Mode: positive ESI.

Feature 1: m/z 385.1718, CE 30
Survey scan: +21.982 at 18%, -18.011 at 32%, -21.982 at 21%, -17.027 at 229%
70.065:100[C4H8N+] 213.124:79[C10H17N2O3+] 116.071:18[C5H10NO2+] 270.109:15[C11H16N3O5+] 385.170:15[precursor] 252.098:14[C11H14N3O4+] 224.103:13[C10H14N3O3+] 367.160:10 84.081:8[C5H10N+] 175.119:7[C6H15N4O2+] 127.086:4 145.061:3
-> Likely formula C16H24N4O7 ([M+H]+, ion C16H25N4O7+). Class: Polypeptides. Observed at 2.8 min.
Candidates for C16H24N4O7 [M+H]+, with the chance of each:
- NC(CC(=O)O)C(=O)NCC(=O)N1CCCC1C(=O)N1CCCC1C(=O)O (in silico), p=19%
- not listed, p=81%

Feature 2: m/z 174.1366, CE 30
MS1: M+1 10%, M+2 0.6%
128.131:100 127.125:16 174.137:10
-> Not annotated. Observed at 2.8 min.

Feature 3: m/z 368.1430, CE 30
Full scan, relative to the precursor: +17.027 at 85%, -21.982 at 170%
368.143:100[precursor] 211.106:32[C8H16N2NaO3+] 182.082:21[C9H12NO3+] 187.072:18[C7H11N2O4+] 159.077:16[C6H11N2O3+] 136.076:12[C8H10NO+] 141.066:11[C6H9N2O2+] 102.055:10[C4H8NO2+] 84.081:10[C5H10N+] 70.065:10[C4H8N+] 122.071:10[C6H8N3+] 151.084:8[C6H12N2NaO+] 86.097:8[C5H12N+] 104.053:7 56.050:7[C3H6N+] 72.081:5[C4H10N+] 165.054:5[C9H9O3+] 84.045:5[C4H6NO+] 110.071:5[C5H8N3+] 180.028:4[C6H7NNaO4+] 129.102:4[C6H13N2O+] 325.131:4
-> Likely formula C14H23N3O7 ([M+Na]+, ion C14H23N3NaO7+). This ion alone may not settle the call. Observed at 2.8 min.

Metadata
Instrument: Thermo Q Exactive Orbitrap
Study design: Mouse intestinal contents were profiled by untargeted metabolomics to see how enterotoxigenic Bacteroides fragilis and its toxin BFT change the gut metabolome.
Run type: pooled QC
Sample: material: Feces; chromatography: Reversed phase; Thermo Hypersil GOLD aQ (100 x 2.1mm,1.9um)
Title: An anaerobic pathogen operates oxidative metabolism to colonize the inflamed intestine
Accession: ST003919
